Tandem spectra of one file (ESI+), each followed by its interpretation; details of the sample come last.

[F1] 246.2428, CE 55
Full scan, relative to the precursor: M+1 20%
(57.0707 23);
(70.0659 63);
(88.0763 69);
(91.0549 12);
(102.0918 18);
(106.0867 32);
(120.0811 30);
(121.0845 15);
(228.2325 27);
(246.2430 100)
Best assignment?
Main product ions: 228.2325 C14H30NO+, 57.0707 C4H9+. Composition C14H32NO2+; not identified further. Confidence 1.00. RT = 5.8 min

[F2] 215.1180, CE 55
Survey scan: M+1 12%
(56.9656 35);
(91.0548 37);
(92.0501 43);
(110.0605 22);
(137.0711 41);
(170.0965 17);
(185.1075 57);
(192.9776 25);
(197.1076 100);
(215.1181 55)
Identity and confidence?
Main product ions: 197.1076 C13H13N2+, 185.1075 C12H13N2+, 137.0711 C7H9N2O+, 92.0501 C6H6N+. Tentative composition C13H15N2O+. Confidence 0.76. RT = 6.0 min

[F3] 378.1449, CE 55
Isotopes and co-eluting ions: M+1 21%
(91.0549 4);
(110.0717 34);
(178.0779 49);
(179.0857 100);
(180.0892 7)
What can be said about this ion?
Assigned ions: 179.0857 C14H11+, 110.0717 C5H8N3+, 91.0549 C7H7+. C21H20N3O4+; most likely C21H19N3O4 as [M+H]+. No structure assigned. Confidence 0.96. RT = 5.8 min.
Chance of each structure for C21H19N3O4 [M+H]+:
- O=C(NC(Cc1cnc[nH]1)C(=O)O)OCC1c2ccccc2-c2ccccc21, p=0.55
- NC(Cc1cnc[nH]1)(C(=O)O)C(=O)OCC1c2ccccc2-c2ccccc21, p=0.04
- O=C(NC(Cc1ccn[nH]1)C(=O)O)OCC1c2ccccc2-c2ccccc21, p=0.04
- O=C(NC(Cn1cccn1)C(=O)O)OCC1c2ccccc2-c2ccccc21, p=0.03
- not listed, p=0.34

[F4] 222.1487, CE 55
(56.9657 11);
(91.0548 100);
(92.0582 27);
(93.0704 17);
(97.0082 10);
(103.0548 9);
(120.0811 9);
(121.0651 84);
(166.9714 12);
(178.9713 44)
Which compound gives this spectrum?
Composition C13H20NO2+; not identified further. Confidence 0.95. RT = 5.8 min

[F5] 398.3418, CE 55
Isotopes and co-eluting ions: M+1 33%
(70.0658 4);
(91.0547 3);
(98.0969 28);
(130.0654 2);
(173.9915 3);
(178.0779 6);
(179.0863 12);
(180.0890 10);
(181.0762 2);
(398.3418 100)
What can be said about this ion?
C27H44NO+; most likely C27H43NO as [M+H]+. No structure assigned. Confidence 0.95. RT = 5.9 min.
Chance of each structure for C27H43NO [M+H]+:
- Solanidine, CC1CCC2C(C)C3C(CC4C5CC=C6CC(O)CCC6(C)C5CCC43C)N2C1, p=0.30
- CC1=C2CC3C(CC=C4CC(O)CCC43C)C2CCC1C(C)C1CCC(C)CN1, p=0.10
- Veralinine, CC1CCC(C(C)C2(C)CCC3C2=CCC2C3CC=C3CC(O)CCC32C)NC1, p=0.05
- not listed, p=0.55

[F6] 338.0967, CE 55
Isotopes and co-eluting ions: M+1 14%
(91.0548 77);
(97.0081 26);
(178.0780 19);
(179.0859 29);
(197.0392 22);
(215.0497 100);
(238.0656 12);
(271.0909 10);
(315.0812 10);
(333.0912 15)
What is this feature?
Fragment formulas: 215.0497 C8H11N2O3S+, 178.0780 C9H9FN3+, 97.0081 C5H2FO+. Ion C15H17FN3O3S+; neutral C15H16FN3O3S, RDBE 9; structure open. RT = 6.0 min

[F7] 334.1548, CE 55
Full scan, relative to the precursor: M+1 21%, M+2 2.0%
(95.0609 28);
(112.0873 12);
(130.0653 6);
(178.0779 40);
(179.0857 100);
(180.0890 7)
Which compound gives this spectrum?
Main product ions: 179.0857 C14H11+, 112.0873 C5H10N3+, 95.0609 C5H7N2+. C20H20N3O2+; most likely C20H19N3O2 as [M+H]+. No structure assigned. Confidence 0.99. RT = 5.8 min.
Chance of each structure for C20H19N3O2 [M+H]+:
- O=C(NCCc1cnc[nH]1)OCC1c2ccccc2-c2ccccc21, p=0.30
- not listed, p=0.70

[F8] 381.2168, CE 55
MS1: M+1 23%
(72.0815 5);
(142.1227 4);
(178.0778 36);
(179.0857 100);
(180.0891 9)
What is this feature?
Main product ions: 179.0857 C14H11+, 142.1227 C8H16NO+, 72.0815 C4H10N+. C23H29N2O3+; most likely C23H28N2O3 as [M+H]+. No structure assigned. Confidence 0.91. RT = 5.8 min.
Chance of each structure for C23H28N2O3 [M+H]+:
- CCC(=O)NCCCCCNC(=O)OCC1c2ccccc2-c2ccccc21 (in silico), p=0.21
- not listed, p=0.79

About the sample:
Organism: Bacteroides thetaiotaomicron
MS platform: Thermo Q-Exactive HF
Time: 24 h
Treatment: 13C-labelled inulin tracer
Strain: ATCC 29148
Material: microbial cells
Method: Fmoc-derivatization-LC-HRMS
Study: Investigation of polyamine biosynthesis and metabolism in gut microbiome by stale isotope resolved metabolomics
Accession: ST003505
